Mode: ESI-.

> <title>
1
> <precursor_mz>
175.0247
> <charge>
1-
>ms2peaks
59.0135 → 3
71.0142 → 2
87.0089 → 100 C3H3O3-
88.0127 → 8
115.0036 → 30 C4H3O4-
116.0081 → 2
175.0248 → 7 C6H7O6- precursor
ID: The ion is C6H7O6-. It comes off at 0.8 min. Energy setting: 15.

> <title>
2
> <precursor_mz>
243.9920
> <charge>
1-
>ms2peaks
96.9601 → 25 HO4S-
107.0514 → 9
108.0058 → 6
108.0535 → 11
121.0268 → 6
123.0483 → 12
134.0218 → 9
135.0376 → 15
136.0409 → 27 C7H6NO2-
147.0363 → 13
153.0303 → 7
164.0348 → 100 C8H6NO3-
166.8932 → 14
167.8820 → 19
182.0801 → 6
183.0446 → 15
201.1482 → 12
207.2059 → 12
ID: The ion is C8H6NO6S-. It comes off at 0.9 min. Energy setting: 15.

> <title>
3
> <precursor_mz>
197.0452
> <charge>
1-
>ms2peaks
79.9004 → 4
92.0251 → 4
107.8739 → 3
109.0294 → 9 C6H5O2-
136.0173 → 7
137.0243 → 100 C7H5O3-
138.0266 → 6
138.0352 → 13
146.9287 → 6
147.1911 → 5
149.1609 → 4
152.8950 → 5
153.9399 → 5
169.0751 → 8
169.8161 → 12
180.0327 → 3
194.0341 → 4
ID: The ion is C9H9O5-. Class: Phenols. It comes off at 1.7 min. Energy setting: 15.

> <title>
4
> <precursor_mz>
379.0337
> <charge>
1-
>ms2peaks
79.9578 → 3
85.0302 → 4
108.0218 → 4
113.0235 → 4 C5H5O3-
121.0302 → 4
122.0389 → 5
123.0456 → 100 C7H7O2-
124.0467 → 3
175.0251 → 4 C6H7O6-
179.0460 → 2
195.1526 → 2
200.9857 → 2
203.0020 → 79 C7H7O5S-
204.0063 → 7
205.0135 → 2
299.0779 → 20 C13H15O8-
300.0807 → 2
315.1714 → 4
ID: C13H15O11S-; most likely C13H16O11S as [M-H]-. No structure assigned. Class: Organooxygen compounds. It comes off at 2.2 min. Energy setting: 15.

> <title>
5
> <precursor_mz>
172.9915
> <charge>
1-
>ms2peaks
79.9575 → 2
93.0347 → 100 C6H5O-
94.0380 → 6
172.9921 → 17 C6H5O4S- precursor
ID: The ion is C6H5O4S-. Class: Organic sulfuric acids and derivatives. It comes off at 2.3 min. Energy setting: 15.

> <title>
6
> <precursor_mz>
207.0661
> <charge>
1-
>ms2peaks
108.0190 → 2
109.0283 → 4 C6H5O2-
122.0376 → 19
129.0332 → 2
134.0380 → 5
146.0371 → 2
147.0410 → 3
159.0455 → 4 C10H7O2-
160.0456 → 3
161.0512 → 3
161.0590 → 6
162.0630 → 3
162.0676 → 4
163.0763 → 100 C10H11O2-
164.0795 → 8
165.9993 → 3
207.0672 → 8 C11H11O4- precursor
ID: The ion is C11H11O4-. Possibly formed in the source. It comes off at 2.5 min. Energy setting: 15.

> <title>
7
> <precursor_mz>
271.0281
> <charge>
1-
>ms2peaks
106.0429 → 12
107.0466 → 4
147.0815 → 52 C10H11O-
148.0816 → 2
148.0861 → 2
173.0603 → 4 C11H9O2-
191.0717 → 100 C11H11O3-
192.0754 → 18
271.0271 → 16 C11H11O6S- precursor
ID: C11H11O6S-; most likely C11H12O6S as [M-H]-. No structure assigned. It comes off at 2.6 min. Energy setting: 15.
Candidates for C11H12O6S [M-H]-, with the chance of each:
  0.14 5-(4'-Hydroxyphenyl)-gamma-valerolactone 4'-sulfate, O=C1CCC(Cc2ccc(OS(=O)(=O)O)cc2)O1
  0.03 5-(Hydroxyphenyl)-gamma-valerolactone-O-sulphate, O=C1CCC(Cc2cccc(OS(=O)(=O)O)c2)O1
  0.83 something else

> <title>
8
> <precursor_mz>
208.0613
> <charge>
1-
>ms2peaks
92.0269 → 23
93.0304 → 10
107.0511 → 30 C7H7O-
120.0223 → 16
120.0449 → 13 C7H6NO-
121.0269 → 12
122.0385 → 30
123.0422 → 6
129.0364 → 7
136.0492 → 6
146.0238 → 15
147.0290 → 28
148.0398 → 100 C8H6NO2-
149.0428 → 10
162.0586 → 6
163.0772 → 41
164.0729 → 22 C9H10NO2-
208.0598 → 23 C10H10NO4- precursor
ID: The ion is C10H10NO4-. Class: Carboxylic acids and derivatives. It comes off at 2.7 min. Energy setting: 15.

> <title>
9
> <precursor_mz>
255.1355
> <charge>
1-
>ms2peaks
84.0458 → 5 C4H6NO-
92.0589 → 2
99.0576 → 5 C4H7N2O-
101.0725 → 5 C4H9N2O-
109.0408 → 21 C5H5N2O-
110.0438 → 3
127.0516 → 74 C5H7N2O2-
128.0356 → 23 C5H6NO3-
128.0553 → 6
129.0386 → 2
145.0620 → 100 C5H9N2O3-
146.0654 → 8
ID: C12H19N2O4-; most likely C12H20N2O4 as [M-H]-. No structure assigned. Class: Carboxylic acids and derivatives. It comes off at 3.0 min. Energy setting: 15.
Candidates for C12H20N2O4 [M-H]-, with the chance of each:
  0.14 5-amino-2-(hept-3-enoylamino)-5-oxopentanoic acid, CCCC=CCC(=O)NC(CCC(N)=O)C(=O)O (in silico)
  0.11 N(2)-[(2E)-3-methylhex-2-enoyl]-glutamine, CCCC(C)=CC(=O)NC(CCC(N)=O)C(=O)O
  0.75 something else

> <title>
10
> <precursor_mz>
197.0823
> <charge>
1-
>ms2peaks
97.0306 → 5 C5H5O2-
109.0330 → 3
110.0366 → 3
111.0448 → 12 C6H7O2-
111.0809 → 4 C7H11O-
117.0674 → 2
133.0650 → 4 C9H9O-
135.0819 → 17 C9H11O-
137.0608 → 8 C8H9O2-
151.0774 → 5 C9H11O2-
153.0925 → 100 C9H13O2-
154.0965 → 17
155.0715 → 6 C8H11O3-
197.0832 → 18 C10H13O4- precursor
ID: Level 3: related to the [M-H]- ion of 5,9-dihydroxy-5,7,7-trimethyl-4,5a,6,8,8a,9-hexahydro-1H-azuleno[5,6-c]furan-3-one, CC1(C)CC2C(O)C3=C(CC(C)(O)C2C1)C(=O)OC3, with -C5H8 (-68.0626 Da). (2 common, 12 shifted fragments) Formula C10H14O4, [M-H]-. The scaffold is a hypothesis. It comes off at 3.5 min. Energy setting: 15.

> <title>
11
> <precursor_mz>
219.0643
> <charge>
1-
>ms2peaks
79.0544 → 2
123.9992 → 3
135.0021 → 2
143.0162 → 2
145.0233 → 2
145.0295 → 2
147.0431 → 100 C7H8NaO2-
148.0450 → 11
165.0541 → 6 C7H10NaO3-
219.0626 → 13 C10H12NaO4- precursor
ID: The ion is C10H12NaO4-. This ion alone may not settle the call. It comes off at 3.6 min. Energy setting: 15.

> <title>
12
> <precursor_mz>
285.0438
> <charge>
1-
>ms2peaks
98.9607 → 2
106.0429 → 37
107.0465 → 6
127.1141 → 2
132.9054 → 6
145.0674 → 3
149.9083 → 10
150.9153 → 5
151.0390 → 2
151.9234 → 3
161.0975 → 100 C11H13O-
162.0997 → 14
162.1040 → 4
205.0871 → 75 C12H13O3-
206.0901 → 20
217.0817 → 2
243.7309 → 2
ID: C12H13O6S-; most likely C12H14O6S as [M-H]-. No structure assigned. It comes off at 5.4 min. Energy setting: 15.
Candidates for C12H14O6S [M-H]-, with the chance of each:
  0.17 CC(C)=CCc1cc(C(=O)O)ccc1OS(=O)(=O)O (in silico)
  0.83 something else

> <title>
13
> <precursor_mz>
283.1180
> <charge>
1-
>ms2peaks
133.0680 → 2
135.0814 → 4
137.0963 → 4
142.0811 → 2
151.1127 → 7 C10H15O-
195.1389 → 6 C12H19O2-
239.1283 → 100 C13H19O4-
240.1309 → 13
241.1431 → 2
283.1205 → 9 C14H19O6- precursor
ID: C14H19O6-; most likely C14H20O6 as [M-H]-. No structure assigned. It comes off at 5.9 min. Energy setting: 15.
Candidates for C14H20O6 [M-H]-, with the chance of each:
  0.18 Cc1c(CCCC(C)O)oc(CCC(=O)O)c1C(=O)O
  0.05 CC1OC1C1(C(=O)O)CCCCC1(C(=O)O)C1OC1C
  0.77 something else

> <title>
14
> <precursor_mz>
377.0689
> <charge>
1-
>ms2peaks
106.0424 → 3
107.0507 → 7 C7H7O-
119.0492 → 4 C8H7O-
121.0643 → 8
130.0401 → 3
133.0655 → 3
143.0503 → 6 C10H7O-
146.0713 → 3
183.0844 → 5
189.0556 → 15 C11H9O3-
201.1485 → 3
251.1094 → 6 C17H15O2-
253.1231 → 33 C17H17O2-
254.1162 → 3
254.1265 → 8
297.1122 → 100 C18H17O4-
298.1149 → 22
377.0693 → 62 C18H17O7S- precursor
ID: C18H17O7S-; most likely C18H18O7S as [M-H]-. No structure assigned. It comes off at 6.1 min. Energy setting: 15.
Candidates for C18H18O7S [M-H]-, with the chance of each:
  0.39 Enterolactone 3''-sulfate, O=C1OCC(Cc2cccc(OS(=O)(=O)O)c2)C1Cc1cccc(O)c1
  0.33 Enterolactone 3'-sulfate, O=C1OCC(Cc2cccc(O)c2)C1Cc1cccc(OS(=O)(=O)O)c1
  0.28 something else

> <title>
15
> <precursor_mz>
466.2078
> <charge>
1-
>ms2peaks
85.0299 → 6 C4H5O2-
93.0353 → 4
95.0140 → 4 C5H3O2-
113.0247 → 11 C5H5O3-
121.0271 → 5
121.0305 → 13 C7H5O2-
135.0455 → 6 C8H7O2-
175.0249 → 4
275.1529 → 100
276.1557 → 9
277.1595 → 7
290.1761 → 45 C17H24NO3-
291.1755 → 6 C21H23O-
291.1880 → 6
356.1327 → 3
443.9450 → 4
466.2021 → 11
466.2117 → 21 C23H32NO9- precursor
ID: C23H32NO9-; most likely C23H33NO9 as [M-H]-. No structure assigned. It comes off at 6.2 min. Energy setting: 15.

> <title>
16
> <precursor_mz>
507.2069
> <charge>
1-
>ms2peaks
72.9924 → 2
85.0298 → 7 C4H5O2-
101.0246 → 2
103.0031 → 3 C3H3O4-
113.0248 → 13 C5H5O3-
131.0361 → 2
193.0280 → 2
193.0347 → 12 C6H9O7-
289.0571 → 4 C11H13O9-
325.1861 → 2
331.1735 → 7
331.1798 → 4
333.0469 → 3 C12H13O11-
351.0561 → 47 C12H15O12-
352.0570 → 3
352.2015 → 2
445.2046 → 5 C21H33O10-
507.2068 → 100 C22H35O13- precursor
ID: C22H35O13-; most likely C22H36O13 as [M-H]-. No structure assigned. It comes off at 6.2 min. Energy setting: 15.

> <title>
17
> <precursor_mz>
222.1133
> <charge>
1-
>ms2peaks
121.1025 → 100 C9H13-
134.0624 → 57 C8H8NO-
142.8971 → 30
176.1038 → 38
178.1240 → 29 C11H16NO-
180.9957 → 36
214.1157 → 25
222.1098 → 52
222.1166 → 64
ID: The ion is C12H16NO3-. It comes off at 6.9 min. Energy setting: 15.

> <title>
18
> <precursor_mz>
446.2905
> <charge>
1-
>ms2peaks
74.0247 → 2 C2H4NO2-
371.2599 → 1 C24H35O3-
384.2922 → 1 C25H38NO2-
402.3000 → 3 C25H40NO3-
403.3044 → 1
446.2904 → 100 C26H40NO5- precursor
ID: C26H40NO5-; most likely C26H41NO5 as [M-H]-. No structure assigned. Class: Steroids and steroid derivatives. It comes off at 7.3 min. Energy setting: 15.
Candidates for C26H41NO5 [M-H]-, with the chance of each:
  0.08 7-oxo-glycolithocholate, CC(CCC(=O)NCC(=O)O)C1CCC2C3C(=O)CC4CC(O)CCC4(C)C3CCC12C
  0.03 CC(CCC(=O)NCC(=O)O)C1CCC2C3CCC4CC(=O)CCC4(C)C3CC(O)C12C (in silico)
  0.89 something else

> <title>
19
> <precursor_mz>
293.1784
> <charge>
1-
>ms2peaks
79.9578 → 2
96.9597 → 46 HO4S-
97.9595 → 2
98.9556 → 4
147.0820 → 3 C10H11O-
158.9215 → 2
160.8865 → 2
220.1461 → 3
222.9461 → 2
232.8301 → 6
251.1657 → 3
252.8281 → 2
268.1145 → 3
274.0392 → 11
293.1806 → 100 C14H29O4S- precursor
ID: C14H29O4S-; most likely C14H30O4S as [M-H]-. No structure assigned. Class: Organic sulfuric acids and derivatives. It comes off at 7.9 min. Energy setting: 15.
Candidates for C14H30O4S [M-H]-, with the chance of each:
  0.30 sodium-tetradecyl-sulfate, CCCCC(CC)CCC(CC(C)C)OS(=O)(=O)O
  0.09 Myristyl sulfate, CCCCCCCCCCCCCCOS(=O)(=O)O
  0.61 something else

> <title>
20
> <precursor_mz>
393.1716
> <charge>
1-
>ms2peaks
79.9560 → 9
113.0267 → 15
174.9563 → 9
183.0132 → 58 C8H7O3S-
219.1709 → 7
219.1770 → 6 C15H23O-
220.1266 → 7
233.1952 → 7
235.0786 → 9
254.8566 → 7
310.7705 → 7
318.1889 → 7
325.1828 → 100
325.7961 → 9
325.8307 → 6
326.1689 → 11
326.1879 → 65
388.1542 → 12
ID: C19H30NaO5S-; most likely C18H30O3S as [M-H+HCOONa]-. No structure assigned. Class: Benzene and substituted derivatives. This ion alone may not settle the call. It comes off at 7.9 min. Energy setting: 15.

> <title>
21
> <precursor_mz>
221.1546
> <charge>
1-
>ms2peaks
53.9796 → 1
86.1114 → 4
96.8863 → 2
113.1252 → 4
128.1505 → 3
167.0267 → 2
175.0751 → 2
189.0930 → 3
191.1100 → 1
194.1955 → 2
205.1225 → 37 C13H17O2-
205.8383 → 2
206.1268 → 5
207.1265 → 2
207.1341 → 7
207.8726 → 1
219.0619 → 6
221.1541 → 100 C14H21O2- precursor
ID: C14H21O2-; most likely C14H22O2 as [M-H]-. No structure assigned. Class: Benzene and substituted derivatives. It comes off at 8.6 min. Energy setting: 15.
Candidates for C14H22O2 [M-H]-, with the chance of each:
  0.39 2,5-Di-tert-butylhydroquinone, CC(C)(C)c1cc(O)c(C(C)(C)C)cc1O
  0.22 2,6-Di-tert-butylhydroquinone, CC(C)(C)c1cc(O)cc(C(C)(C)C)c1O
  0.03 3,5-ditert-butylbenzene-1,2-diol, CC(C)(C)c1cc(O)c(O)c(C(C)(C)C)c1
  0.36 something else

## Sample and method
MS platform: Waters SYNAPT G2-S
